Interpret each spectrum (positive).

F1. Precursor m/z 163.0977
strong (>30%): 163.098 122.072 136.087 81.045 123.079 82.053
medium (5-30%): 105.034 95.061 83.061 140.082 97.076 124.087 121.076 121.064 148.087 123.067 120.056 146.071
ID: Ion formula C8H11N4+; adduct and structure open. RT = 6.6 min.
Assigned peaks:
  163.098 precursor
  146.071 C8H8N3+ (NH3 lost)
  136.087 C7H10N3+ (HCN lost)
  124.087 C6H10N3+ (C2HN lost)
  122.072 C6H8N3+ (C2H3N lost)
  121.076 C7H9N2+ (CH2N2 lost)
  120.056 C6H6N3+ (C2H5N lost)
  97.076 C5H9N2+ (C3H2N2 lost)
  95.061 C5H7N2+ (C3H4N2 lost)
  83.061 C4H7N2+ (C4H4N2 lost)
  81.045 C4H5N2+ (C4H6N2 lost)

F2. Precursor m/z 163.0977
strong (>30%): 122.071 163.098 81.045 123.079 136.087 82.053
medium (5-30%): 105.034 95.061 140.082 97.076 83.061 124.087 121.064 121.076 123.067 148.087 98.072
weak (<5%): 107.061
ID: Ion formula C8H11N4+; adduct and structure open. RT = 6.5 min.
Assigned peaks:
  163.098 precursor
  136.087 C7H10N3+ (HCN lost)
  124.087 C6H10N3+ (C2HN lost)
  122.071 C6H8N3+ (C2H3N lost)
  121.076 C7H9N2+ (CH2N2 lost)
  107.061 C6H7N2+ (C2H4N2 lost)
  98.072 C4H8N3+ (C4H3N lost)
  97.076 C5H9N2+ (C3H2N2 lost)
  95.061 C5H7N2+ (C3H4N2 lost)
  83.061 C4H7N2+ (C4H4N2 lost)
  81.045 C4H5N2+ (C4H6N2 lost)

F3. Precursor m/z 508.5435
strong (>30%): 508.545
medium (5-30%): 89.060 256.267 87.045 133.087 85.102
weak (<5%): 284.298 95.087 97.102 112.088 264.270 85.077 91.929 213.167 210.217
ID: No annotation. RT = 6.7 min

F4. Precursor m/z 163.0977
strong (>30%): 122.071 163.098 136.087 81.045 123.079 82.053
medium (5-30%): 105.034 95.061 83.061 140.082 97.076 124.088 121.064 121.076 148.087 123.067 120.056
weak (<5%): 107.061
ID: Ion formula C8H11N4+; adduct and structure open. RT = 6.7 min.
Assigned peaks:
  163.098 precursor
  136.087 C7H10N3+ (HCN lost)
  124.088 C6H10N3+ (C2HN lost)
  122.071 C6H8N3+ (C2H3N lost)
  121.076 C7H9N2+ (CH2N2 lost)
  120.056 C6H6N3+ (C2H5N lost)
  107.061 C6H7N2+ (C2H4N2 lost)
  97.076 C5H9N2+ (C3H2N2 lost)
  95.061 C5H7N2+ (C3H4N2 lost)
  83.061 C4H7N2+ (C4H4N2 lost)
  81.045 C4H5N2+ (C4H6N2 lost)

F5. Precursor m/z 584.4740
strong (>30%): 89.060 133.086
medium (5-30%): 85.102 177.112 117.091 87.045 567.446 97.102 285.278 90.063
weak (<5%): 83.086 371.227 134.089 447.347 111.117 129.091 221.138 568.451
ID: Ion formula C30H66NO9+; adduct and structure open. RT = 6.0 min.
Assigned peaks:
  567.446 C30H63O9+ (NH3 lost)
  371.227 C16H35O9+
  285.278 C18H37O2+
  177.112 C8H17O4+
  117.091 C6H13O2+
  97.102 C7H13+
  89.060 C4H9O2+
  87.045 C4H7O2+
  85.102 C6H13+
  83.086 C6H11+

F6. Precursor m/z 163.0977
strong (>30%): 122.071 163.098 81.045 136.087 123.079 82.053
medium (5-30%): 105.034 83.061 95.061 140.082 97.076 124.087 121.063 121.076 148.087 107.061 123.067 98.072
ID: Ion formula C8H11N4+; adduct and structure open. RT = 6.9 min.
Assigned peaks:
  163.098 precursor
  136.087 C7H10N3+ (HCN lost)
  124.087 C6H10N3+ (C2HN lost)
  122.071 C6H8N3+ (C2H3N lost)
  121.076 C7H9N2+ (CH2N2 lost)
  107.061 C6H7N2+ (C2H4N2 lost)
  98.072 C4H8N3+ (C4H3N lost)
  97.076 C5H9N2+ (C3H2N2 lost)
  95.061 C5H7N2+ (C3H4N2 lost)
  83.061 C4H7N2+ (C4H4N2 lost)
  81.045 C4H5N2+ (C4H6N2 lost)

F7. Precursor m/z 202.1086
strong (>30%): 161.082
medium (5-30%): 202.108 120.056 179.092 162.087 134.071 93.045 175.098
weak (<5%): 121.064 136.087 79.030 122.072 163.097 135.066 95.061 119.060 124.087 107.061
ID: Ion formula C10H12N5+; adduct and structure open. RT = 6.8 min.
Assigned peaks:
  202.108 precursor
  175.098 C9H11N4+ (HCN lost)
  161.082 C8H9N4+ (C2H3N lost)
  136.087 C7H10N3+ (C3H2N2 lost)
  134.071 C7H8N3+ (C3H4N2 lost)
  122.072 C6H8N3+ (C4H4N2 lost)
  120.056 C6H6N3+ (C4H6N2 lost)
  93.045 C5H5N2+
  79.030 C4H3N2+

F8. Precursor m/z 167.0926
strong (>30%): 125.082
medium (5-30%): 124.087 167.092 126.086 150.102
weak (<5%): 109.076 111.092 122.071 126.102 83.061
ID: C7H11N4O+; most likely C7H10N4O as [M+H]+. No structure assigned. RT = 6.9 min.
Assigned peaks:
  167.092 precursor
  125.082 C5H9N4+ (C2H2O lost)
  124.087 C6H10N3+ (HNCO lost)
  109.076 C6H9N2+ (CH2N2O lost)
Chance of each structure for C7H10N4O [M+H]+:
  CC(=O)Nc1nc(C)nc(C)n1 (in silico) 0.06
  CC(=O)Nc1nnc(C)c(C)n1 (in silico) 0.05
  N-[6-(methylamino)pyrimidin-4-yl]acetamide, CNc1cc(NC(C)=O)ncn1 0.04
  something else 0.85

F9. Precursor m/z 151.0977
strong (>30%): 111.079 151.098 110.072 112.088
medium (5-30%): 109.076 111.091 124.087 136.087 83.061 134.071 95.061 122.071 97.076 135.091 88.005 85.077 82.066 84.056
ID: Ion formula C7H11N4+; adduct and structure open. RT = 6.9 min.
Assigned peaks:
  151.098 precursor
  134.071 C7H8N3+ (NH3 lost)
  124.087 C6H10N3+ (HCN lost)
  122.071 C6H8N3+ (CH3N lost)
  112.088 C5H10N3+ (C2HN lost)
  111.091 C6H11N2+ (CN2 lost)
  110.072 C5H8N3+ (C2H3N lost)
  109.076 C6H9N2+ (CH2N2 lost)
  97.076 C5H9N2+ (C2H2N2 lost)
  95.061 C5H7N2+ (C2H4N2 lost)
  85.077 C4H9N2+ (C3H2N2 lost)
  84.056 C3H6N3+ (C4H5N lost)
  83.061 C4H7N2+ (C3H4N2 lost)
  82.066 C5H8N+ (C2H3N3 lost)

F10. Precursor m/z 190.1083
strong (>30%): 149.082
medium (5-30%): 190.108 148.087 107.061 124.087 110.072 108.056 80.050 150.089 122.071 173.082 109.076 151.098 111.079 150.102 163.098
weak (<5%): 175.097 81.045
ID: Ion formula C9H12N5+; adduct and structure open. RT = 6.8 min.
Assigned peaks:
  190.108 precursor
  173.082 C9H9N4+ (NH3 lost)
  163.098 C8H11N4+ (HCN lost)
  151.098 C7H11N4+ (C2HN lost)
  150.102 C8H12N3+ (CN2 lost)
  149.082 C7H9N4+ (C2H3N lost)
  148.087 C8H10N3+ (CH2N2 lost)
  124.087 C6H10N3+ (C3H2N2 lost)
  122.071 C6H8N3+ (C3H4N2 lost)
  110.072 C5H8N3+ (C4H4N2 lost)
  109.076 C6H9N2+ (C3H3N3 lost)
  108.056 C5H6N3+ (C4H6N2 lost)
  107.061 C6H7N2+ (C3H5N3 lost)
  81.045 C4H5N2+
  80.050 C5H6N+

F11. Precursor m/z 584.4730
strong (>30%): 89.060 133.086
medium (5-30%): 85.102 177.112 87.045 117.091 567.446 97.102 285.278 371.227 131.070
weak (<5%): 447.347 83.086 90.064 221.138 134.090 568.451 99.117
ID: Ion formula C30H66NO9+; adduct and structure open. Class: Organooxygen compounds. RT = 6.1 min.
Assigned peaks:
  567.446 C30H63O9+ (NH3 lost)
  371.227 C16H35O9+
  285.278 C18H37O2+
  177.112 C8H17O4+
  131.070 C6H11O3+
  117.091 C6H13O2+
  97.102 C7H13+
  89.060 C4H9O2+
  87.045 C4H7O2+
  85.102 C6H13+
  83.086 C6H11+

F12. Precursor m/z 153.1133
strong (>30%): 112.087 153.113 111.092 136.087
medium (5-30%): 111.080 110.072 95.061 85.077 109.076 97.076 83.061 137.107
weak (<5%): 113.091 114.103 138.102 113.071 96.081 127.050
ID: Ion formula C7H13N4+; adduct and structure open. RT = 6.7 min.
Assigned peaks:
  153.113 precursor
  136.087 C7H10N3+ (NH3 lost)
  114.103 C5H12N3+ (C2HN lost)
  112.087 C5H10N3+ (C2H3N lost)
  111.092 C6H11N2+ (CH2N2 lost)
  110.072 C5H8N3+ (C2H5N lost)
  109.076 C6H9N2+ (CH4N2 lost)
  97.076 C5H9N2+ (C2H4N2 lost)
  95.061 C5H7N2+ (C2H6N2 lost)
  85.077 C4H9N2+ (C3H4N2 lost)
  83.061 C4H7N2+ (C3H6N2 lost)

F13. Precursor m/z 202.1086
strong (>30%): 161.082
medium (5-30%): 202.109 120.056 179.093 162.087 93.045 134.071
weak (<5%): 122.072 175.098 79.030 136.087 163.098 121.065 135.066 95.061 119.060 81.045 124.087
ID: Ion formula C10H12N5+; adduct and structure open. RT = 6.6 min.
Assigned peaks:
  202.109 precursor
  175.098 C9H11N4+ (HCN lost)
  161.082 C8H9N4+ (C2H3N lost)
  136.087 C7H10N3+ (C3H2N2 lost)
  134.071 C7H8N3+ (C3H4N2 lost)
  122.072 C6H8N3+ (C4H4N2 lost)
  120.056 C6H6N3+ (C4H6N2 lost)
  93.045 C5H5N2+
  79.030 C4H3N2+

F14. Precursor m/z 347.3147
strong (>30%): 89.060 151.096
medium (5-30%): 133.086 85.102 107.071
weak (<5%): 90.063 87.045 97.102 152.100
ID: Ion formula C20H43O4+; adduct and structure open. RT = 5.9 min.
Assigned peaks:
  151.096 C6H15O4+
  107.071 C4H11O3+
  85.102 C6H13+

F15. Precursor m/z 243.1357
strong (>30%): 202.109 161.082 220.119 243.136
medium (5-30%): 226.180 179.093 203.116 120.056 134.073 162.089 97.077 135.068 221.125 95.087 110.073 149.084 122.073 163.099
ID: Ion formula C12H15N6+; adduct and structure open. This ion alone may not settle the call. RT = 6.7 min.
Assigned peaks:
  243.136 precursor
  203.116 C10H13N5+•
  202.109 C10H12N5+ (C2H3N lost)
  163.099 C8H11N4+ (C4H4N2 lost)
  161.082 C8H9N4+ (C4H6N2 lost)
  120.056 C6H6N3+

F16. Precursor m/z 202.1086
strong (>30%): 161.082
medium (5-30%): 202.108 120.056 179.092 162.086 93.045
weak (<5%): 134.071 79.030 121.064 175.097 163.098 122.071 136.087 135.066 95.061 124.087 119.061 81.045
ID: Ion formula C10H12N5+; adduct and structure open. RT = 6.9 min.
Assigned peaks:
  202.108 precursor
  175.097 C9H11N4+ (HCN lost)
  161.082 C8H9N4+ (C2H3N lost)
  134.071 C7H8N3+ (C3H4N2 lost)
  120.056 C6H6N3+ (C4H6N2 lost)
  93.045 C5H5N2+
  79.030 C4H3N2+

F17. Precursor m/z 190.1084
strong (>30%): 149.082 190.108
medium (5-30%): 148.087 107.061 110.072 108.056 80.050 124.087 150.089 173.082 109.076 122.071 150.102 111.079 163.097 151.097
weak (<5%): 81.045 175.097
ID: Ion formula C9H12N5+; adduct and structure open. RT = 6.9 min.
Assigned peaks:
  190.108 precursor
  173.082 C9H9N4+ (NH3 lost)
  163.097 C8H11N4+ (HCN lost)
  151.097 C7H11N4+ (C2HN lost)
  150.102 C8H12N3+ (CN2 lost)
  149.082 C7H9N4+ (C2H3N lost)
  148.087 C8H10N3+ (CH2N2 lost)
  124.087 C6H10N3+ (C3H2N2 lost)
  122.071 C6H8N3+ (C3H4N2 lost)
  110.072 C5H8N3+ (C4H4N2 lost)
  109.076 C6H9N2+ (C3H3N3 lost)
  108.056 C5H6N3+ (C4H6N2 lost)
  107.061 C6H7N2+ (C3H5N3 lost)
  81.045 C4H5N2+
  80.050 C5H6N+

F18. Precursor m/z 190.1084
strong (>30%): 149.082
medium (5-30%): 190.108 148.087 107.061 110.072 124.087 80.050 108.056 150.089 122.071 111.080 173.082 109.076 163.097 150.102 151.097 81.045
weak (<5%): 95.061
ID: Ion formula C9H12N5+; adduct and structure open. RT = 6.7 min.
Assigned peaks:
  190.108 precursor
  173.082 C9H9N4+ (NH3 lost)
  163.097 C8H11N4+ (HCN lost)
  151.097 C7H11N4+ (C2HN lost)
  150.102 C8H12N3+ (CN2 lost)
  149.082 C7H9N4+ (C2H3N lost)
  148.087 C8H10N3+ (CH2N2 lost)
  124.087 C6H10N3+ (C3H2N2 lost)
  122.071 C6H8N3+ (C3H4N2 lost)
  110.072 C5H8N3+ (C4H4N2 lost)
  109.076 C6H9N2+ (C3H3N3 lost)
  108.056 C5H6N3+ (C4H6N2 lost)
  107.061 C6H7N2+ (C3H5N3 lost)
  95.061 C5H7N2+ (C4H5N3 lost)
  81.045 C4H5N2+
  80.050 C5H6N+

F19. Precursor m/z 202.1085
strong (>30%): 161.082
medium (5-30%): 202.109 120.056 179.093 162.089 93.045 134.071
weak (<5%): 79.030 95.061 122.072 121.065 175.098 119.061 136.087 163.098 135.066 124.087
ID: Ion formula C10H12N5+; adduct and structure open. RT = 6.7 min.
Assigned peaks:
  202.109 precursor
  161.082 C8H9N4+ (C2H3N lost)
  134.071 C7H8N3+ (C3H4N2 lost)
  120.056 C6H6N3+ (C4H6N2 lost)
  93.045 C5H5N2+
  79.030 C4H3N2+

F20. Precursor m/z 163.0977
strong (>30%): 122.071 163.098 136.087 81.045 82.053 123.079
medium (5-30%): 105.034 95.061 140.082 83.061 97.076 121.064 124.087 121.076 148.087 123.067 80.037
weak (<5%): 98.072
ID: Ion formula C8H11N4+; adduct and structure open. RT = 6.8 min.
Assigned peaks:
  163.098 precursor
  136.087 C7H10N3+ (HCN lost)
  124.087 C6H10N3+ (C2HN lost)
  122.071 C6H8N3+ (C2H3N lost)
  121.076 C7H9N2+ (CH2N2 lost)
  98.072 C4H8N3+ (C4H3N lost)
  97.076 C5H9N2+ (C3H2N2 lost)
  95.061 C5H7N2+ (C3H4N2 lost)
  83.061 C4H7N2+ (C4H4N2 lost)
  81.045 C4H5N2+ (C4H6N2 lost)

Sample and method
Source given for the study: environmental samples
MS platform: Q-Exactive
Preparation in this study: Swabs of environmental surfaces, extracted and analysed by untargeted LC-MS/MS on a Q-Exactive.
Setting: human habitat
Material: environmental swab
Study: MS Human Habitat Group 2
Keywords: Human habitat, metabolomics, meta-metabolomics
